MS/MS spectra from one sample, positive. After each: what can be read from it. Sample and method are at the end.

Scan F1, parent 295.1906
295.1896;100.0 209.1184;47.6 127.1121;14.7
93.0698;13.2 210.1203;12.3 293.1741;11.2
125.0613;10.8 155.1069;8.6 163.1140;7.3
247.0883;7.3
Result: The ion is C17H27O4+. (p = 0.95). RT = 201 s.
Peak formulas, by exact mass: m/z 93.0698 C7H9+; m/z 125.0613 C7H9O2+; m/z 127.1121 C8H15O+; m/z 155.1069 C9H15O2+; m/z 209.1184 C12H17O3+ (loss of C5H10O); m/z 295.1896 C17H27O4+ precursor

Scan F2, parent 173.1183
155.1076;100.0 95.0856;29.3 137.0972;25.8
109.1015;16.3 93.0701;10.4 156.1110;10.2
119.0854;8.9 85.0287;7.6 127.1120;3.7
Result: Likely formula C9H16O3 ([M+H]+, ion C9H17O3+). (p = 0.97). RT = 199 s.
Chance of each structure for C9H16O3 [M+H]+: 4-oxononanoic acid, CCCCCC(=O)CCC(=O)O: 20%; 6-(2-hydroxybutyl)oxan-2-one, CCC(O)CC1CCCC(=O)O1: 6%; not listed: 74%
Peak formulas, by exact mass: m/z 85.0287 C4H5O2+ (loss of C5H12O); m/z 93.0701 C7H9+ (loss of C2H8O3); m/z 95.0856 C7H11+ (loss of C2H6O3); m/z 109.1015 C8H13+ (loss of CH2O2 + H2O); m/z 119.0854 C9H11+ (loss of 3 H2O); m/z 137.0972 C9H13O+ (loss of 2 H2O); m/z 155.1076 C9H15O2+ (loss of H2O)

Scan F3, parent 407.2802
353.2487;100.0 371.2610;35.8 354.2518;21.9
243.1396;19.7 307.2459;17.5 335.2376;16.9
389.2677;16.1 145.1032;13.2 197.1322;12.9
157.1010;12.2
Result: Formula C24H38O5, ion [M+H]+. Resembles 3-alpha-7-beta-12-keto (CC(CCC(=O)O)C1CCC2C3C(O)CC4CC(O)CCC4(C)C3CC(=O)C12C) but not peak for peak; possibly an isomer. (Lipids and lipid-like molecules / Steroids and steroid derivatives). RT = 218 s.
Peak formulas, by exact mass: m/z 157.1010 C12H13+; m/z 197.1322 C15H17+; m/z 335.2376 C24H31O+ (loss of H8O4); m/z 353.2487 C24H33O2+ (loss of 3 H2O); m/z 371.2610 C24H35O3+ (loss of 2 H2O); m/z 389.2677 C24H37O4+ (loss of H2O)

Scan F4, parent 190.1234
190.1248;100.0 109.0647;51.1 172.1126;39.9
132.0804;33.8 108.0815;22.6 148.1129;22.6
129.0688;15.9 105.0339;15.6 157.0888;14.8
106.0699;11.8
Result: Likely formula C12H15NO ([M+H]+, ion C12H16NO+). (p = 0.92). RT = 225 s.
Chance of each structure for C12H15NO [M+H]+: 4-(4-methylanilino)pent-3-en-2-one, CC(=O)C=C(C)Nc1ccc(C)cc1: 6%; 3-methyl-5-(1-methylpyrrol-2-yl)cyclohex-2-en-1-one, CC1=CC(=O)CC(c2cccn2C)C1: 5%; not listed: 89%
Peak formulas, by exact mass: m/z 105.0339 C7H5O+ (loss of C5H11N); m/z 108.0815 C7H10N+ (loss of C5H6O); m/z 109.0647 C7H9O+ (loss of C5H7N); m/z 132.0804 C9H10N+ (loss of C3H6O); m/z 148.1129 C10H14N+ (loss of C2H2O); m/z 157.0888 C11H11N+•; m/z 172.1126 C12H14N+ (loss of H2O); m/z 190.1248 C12H16NO+ precursor

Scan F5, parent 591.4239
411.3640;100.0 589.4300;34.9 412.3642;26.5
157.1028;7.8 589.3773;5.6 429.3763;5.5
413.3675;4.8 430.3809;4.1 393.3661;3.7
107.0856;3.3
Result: Likely formula C35H58O7 ([M+H]+, ion C35H59O7+). (p = 0.90). RT = 400 s.
Chance of each structure for C35H58O7 [M+H]+: CCC(CCC(C)C1CCC2C3C(=O)C=C4CC(OC5OC(CO)C(O)C(O)C5O)CCC4(C)C3CCC12C)C(C)C: 47%; not listed: 53%
Peak formulas, by exact mass: m/z 157.1028 C12H13+; m/z 411.3640 C29H47O+; m/z 429.3763 C29H49O2+

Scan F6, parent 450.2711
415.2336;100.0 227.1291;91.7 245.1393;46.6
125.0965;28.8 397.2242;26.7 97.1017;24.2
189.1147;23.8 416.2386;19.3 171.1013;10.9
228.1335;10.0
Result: The ion is C21H40NO9+. Likely class: Glycerolipids. (p = 1.00). RT = 216 s.
Peak formulas, by exact mass: m/z 97.1017 C7H13+; m/z 125.0965 C8H13O+; m/z 171.1013 C9H15O3+; m/z 189.1147 C12H15NO+•; m/z 227.1291 C12H19O4+; m/z 245.1393 C12H21O5+; m/z 397.2242 C21H33O7+ (loss of 2 H2O + NH3); m/z 415.2336 C21H35O8+ (loss of H2O + NH3)

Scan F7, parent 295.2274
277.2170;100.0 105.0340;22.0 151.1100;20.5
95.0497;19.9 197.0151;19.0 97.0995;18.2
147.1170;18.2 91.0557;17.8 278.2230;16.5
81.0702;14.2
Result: The ion is C18H31O3+. (p = 1.00). RT = 331 s.
Peak formulas, by exact mass: m/z 81.0702 C6H9+; m/z 95.0497 C6H7O+; m/z 105.0340 C7H5O+; m/z 147.1170 C11H15+; m/z 277.2170 C18H29O2+ (loss of H2O)

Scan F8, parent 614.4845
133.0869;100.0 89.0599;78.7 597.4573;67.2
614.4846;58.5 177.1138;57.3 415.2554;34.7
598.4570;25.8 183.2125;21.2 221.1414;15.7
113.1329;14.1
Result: The ion is C31H68NO10+. Likely class: Organooxygen compounds. (p = 0.98). RT = 371 s.
Peak formulas, by exact mass: m/z 89.0599 C4H9O2+; m/z 113.1329 C8H17+; m/z 133.0869 C6H13O3+; m/z 177.1138 C8H17O4+; m/z 183.2125 C13H27+; m/z 221.1414 C13H19NO2+•; m/z 415.2554 C18H39O10+; m/z 597.4573 C31H65O10+ (loss of NH3); m/z 598.4570 C30H64NO10+ (loss of CH4); m/z 614.4846 C31H68NO10+ precursor

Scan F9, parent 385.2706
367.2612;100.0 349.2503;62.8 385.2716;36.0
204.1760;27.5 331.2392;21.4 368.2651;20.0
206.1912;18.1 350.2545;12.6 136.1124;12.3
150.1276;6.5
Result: Likely formula C20H36N2O5 ([M+H]+, ion C20H37N2O5+). (p = 0.81). RT = 196 s.
Peak formulas, by exact mass: m/z 136.1124 C9H14N+; m/z 150.1276 C10H16N+; m/z 204.1760 C14H22N+; m/z 206.1912 C14H24N+; m/z 331.2392 C20H31N2O2+ (loss of 3 H2O); m/z 349.2503 C20H33N2O3+ (loss of 2 H2O); m/z 367.2612 C20H35N2O4+ (loss of H2O); m/z 385.2716 C20H37N2O5+ precursor

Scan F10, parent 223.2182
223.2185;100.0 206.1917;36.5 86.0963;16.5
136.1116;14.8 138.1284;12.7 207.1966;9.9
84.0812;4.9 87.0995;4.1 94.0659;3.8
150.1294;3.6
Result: Likely formula C14H26N2 ([M+H]+, ion C14H27N2+). (p = 0.82). RT = 206 s.
Peak formulas, by exact mass: m/z 84.0812 C5H10N+; m/z 86.0963 C5H12N+; m/z 94.0659 C6H8N+; m/z 136.1116 C9H14N+ (loss of C5H13N); m/z 138.1284 C9H16N+ (loss of C5H11N); m/z 150.1294 C10H16N+ (loss of C4H11N); m/z 206.1917 C14H24N+ (loss of NH3); m/z 223.2185 C14H27N2+ precursor

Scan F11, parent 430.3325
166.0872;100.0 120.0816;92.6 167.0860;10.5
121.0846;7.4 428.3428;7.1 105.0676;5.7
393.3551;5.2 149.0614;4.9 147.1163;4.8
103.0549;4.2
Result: Likely formula C27H43NO3 ([M+H]+, ion C27H44NO3+). Likely class: Carboxylic acids and derivatives. (p = 0.95). RT = 436 s.
Peak formulas, by exact mass: m/z 103.0549 C8H7+; m/z 120.0816 C8H10N+; m/z 149.0614 C9H9O2+; m/z 166.0872 C9H12NO2+; m/z 167.0860 C13H11+

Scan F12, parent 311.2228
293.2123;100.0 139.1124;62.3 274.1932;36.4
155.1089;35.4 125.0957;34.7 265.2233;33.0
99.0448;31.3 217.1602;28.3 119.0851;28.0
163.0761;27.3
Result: Precursor ion composition C18H31O4+; no structure assigned. RT = 222 s.
Peak formulas, by exact mass: m/z 99.0448 C5H7O2+; m/z 119.0851 C9H11+; m/z 125.0957 C8H13O+; m/z 139.1124 C9H15O+; m/z 163.0761 C10H11O2+; m/z 217.1602 C15H21O+ (loss of C3H10O3); m/z 274.1932 C18H26O2+•; m/z 293.2123 C18H29O3+ (loss of H2O)

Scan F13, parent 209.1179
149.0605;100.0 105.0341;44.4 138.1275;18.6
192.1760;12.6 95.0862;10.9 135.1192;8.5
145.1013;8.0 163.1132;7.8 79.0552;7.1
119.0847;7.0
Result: Likely formula C12H16O3 ([M+H]+, ion C12H17O3+). (p = 0.92). RT = 195 s.
Peak formulas, by exact mass: m/z 79.0552 C6H7+; m/z 95.0862 C7H11+; m/z 105.0341 C7H5O+; m/z 145.1013 C11H13+ (loss of CH2O2 + H2O); m/z 149.0605 C9H9O2+ (loss of C3H8O); m/z 163.1132 C11H15O+ (loss of CH2O2)

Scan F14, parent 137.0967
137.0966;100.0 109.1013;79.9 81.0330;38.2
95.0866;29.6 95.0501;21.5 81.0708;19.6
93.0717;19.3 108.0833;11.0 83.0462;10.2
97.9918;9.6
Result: The ion is C9H13O+. (p = 1.00). RT = 224 s.
Peak formulas, by exact mass: m/z 81.0330 C5H5O+ (loss of C4H8); m/z 81.0708 C6H9+ (loss of C3H4O); m/z 95.0501 C6H7O+ (loss of C3H6); m/z 95.0866 C7H11+ (loss of C2H2O); m/z 109.1013 C8H13+ (loss of CO); m/z 137.0966 C9H13O+ precursor

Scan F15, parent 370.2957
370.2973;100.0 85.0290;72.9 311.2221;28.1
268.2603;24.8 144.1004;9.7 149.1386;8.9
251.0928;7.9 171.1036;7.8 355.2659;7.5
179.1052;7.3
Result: The ion is C21H40NO4+. (p = 0.95). RT = 265 s.
Peak formulas, by exact mass: m/z 85.0290 C4H5O2+; m/z 311.2221 C18H31O4+ (loss of C3H9N); m/z 370.2973 C21H40NO4+ precursor

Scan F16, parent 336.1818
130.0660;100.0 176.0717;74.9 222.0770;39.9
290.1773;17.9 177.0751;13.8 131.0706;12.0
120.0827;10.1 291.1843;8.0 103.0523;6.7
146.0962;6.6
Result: Likely formula C18H25NO5 ([M+H]+, ion C18H26NO5+). Likely class: Carboxylic acids and derivatives. (p = 0.96). RT = 184 s.
Chance of each structure for C18H25NO5 [M+H]+: CCCCCC(=O)CC(NC(Cc1ccccc1)C(=O)O)C(=O)O (in silico): 17%; not listed: 83%
Peak formulas, by exact mass: m/z 130.0660 C9H8N+; m/z 146.0962 C10H12N+; m/z 176.0717 C10H10NO2+; m/z 222.0770 C11H12NO4+; m/z 290.1773 C17H24NO3+ (loss of CH2O2)

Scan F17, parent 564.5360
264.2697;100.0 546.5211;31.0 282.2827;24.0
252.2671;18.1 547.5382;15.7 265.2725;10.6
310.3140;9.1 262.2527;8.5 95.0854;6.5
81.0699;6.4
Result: [M+H]+ of Cer 18:1;O2/18:1, C36H69NO3 (rule-based lipid annotation). Double-bond positions are not determined. RT = 593 s.
Peak formulas, by exact mass: m/z 81.0699 C6H9+; m/z 95.0854 C7H11+; m/z 262.2527 C18H32N+; m/z 264.2697 C18H34N+

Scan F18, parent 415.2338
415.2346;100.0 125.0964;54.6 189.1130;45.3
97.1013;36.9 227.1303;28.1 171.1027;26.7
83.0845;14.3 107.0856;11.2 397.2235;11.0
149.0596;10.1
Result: The ion is C21H35O8+. (p = 0.96). RT = 214 s.
Peak formulas, by exact mass: m/z 97.1013 C7H13+; m/z 107.0856 C8H11+; m/z 125.0964 C8H13O+; m/z 149.0596 C9H9O2+; m/z 171.1027 C9H15O3+; m/z 189.1130 C9H17O4+; m/z 397.2235 C21H33O7+ (loss of H2O); m/z 415.2346 C21H35O8+ precursor

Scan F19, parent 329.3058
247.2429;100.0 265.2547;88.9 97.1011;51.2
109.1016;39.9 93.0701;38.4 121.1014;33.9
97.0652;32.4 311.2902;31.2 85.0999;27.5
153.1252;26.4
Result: The ion is C20H41O3+. (p = 0.99). RT = 434 s.
Peak formulas, by exact mass: m/z 93.0701 C7H9+; m/z 97.0652 C6H9O+; m/z 97.1011 C7H13+; m/z 109.1016 C8H13+; m/z 121.1014 C9H13+; m/z 247.2429 C18H31+ (loss of C2H10O3); m/z 265.2547 C18H33O+ (loss of C2H8O2)

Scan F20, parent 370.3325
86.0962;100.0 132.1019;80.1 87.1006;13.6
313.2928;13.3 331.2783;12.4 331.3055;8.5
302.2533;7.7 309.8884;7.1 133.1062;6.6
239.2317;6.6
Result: The ion is C22H44NO3+. (p = 1.00). RT = 427 s.
Peak formulas, by exact mass: m/z 86.0962 C5H12N+; m/z 132.1019 C6H14NO2+

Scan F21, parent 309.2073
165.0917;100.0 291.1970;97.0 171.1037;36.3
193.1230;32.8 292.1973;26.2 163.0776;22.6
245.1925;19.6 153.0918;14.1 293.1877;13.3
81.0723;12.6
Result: The ion is C18H29O4+. (p = 0.90). RT = 305 s.
Peak formulas, by exact mass: m/z 153.0918 C9H13O2+; m/z 165.0917 C10H13O2+; m/z 193.1230 C12H17O2+; m/z 245.1925 C17H25O+ (loss of CH2O2 + H2O); m/z 291.1970 C18H27O3+ (loss of H2O)

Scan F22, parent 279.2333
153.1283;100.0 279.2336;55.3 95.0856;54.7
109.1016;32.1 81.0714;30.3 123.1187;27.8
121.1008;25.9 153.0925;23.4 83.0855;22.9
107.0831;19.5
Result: The ion is C18H31O2+. (p = 1.00). RT = 346 s.
Peak formulas, by exact mass: m/z 83.0855 C6H11+; m/z 95.0856 C7H11+; m/z 109.1016 C8H13+; m/z 121.1008 C9H13+; m/z 153.0925 C9H13O2+; m/z 153.1283 C10H17O+; m/z 279.2336 C18H31O2+ precursor

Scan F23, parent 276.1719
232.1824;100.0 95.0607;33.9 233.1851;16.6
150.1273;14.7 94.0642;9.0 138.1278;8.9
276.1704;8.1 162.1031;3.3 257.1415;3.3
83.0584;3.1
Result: The ion is C15H22N3O2+. (p = 0.95). RT = 179 s.
Chance of each structure for C15H21N3O2 [M+H]+: CCCCCc1cccn1C(Cc1cnc[nH]1)C(=O)O (in silico): 12%; not listed: 88%
Peak formulas, by exact mass: m/z 95.0607 C5H7N2+; m/z 138.1278 C9H16N+; m/z 150.1273 C10H16N+; m/z 232.1824 C14H22N3+ (loss of CO2); m/z 276.1704 C15H22N3O2+ precursor

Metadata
Species: Homo sapiens
Acquired on: maXis
Preparation in this study: Stool extracted with ethanol/methanol, diluted 2x, injected in 50% MeOH. Bruker maXis Impact, C18 reversed-phase UHPLC, positive-mode LC-MS/MS.
Run details: clinical group: born by C-section; material: stool; treatment: antibiotic use within <1 week; extract: 90% EtOH
Title: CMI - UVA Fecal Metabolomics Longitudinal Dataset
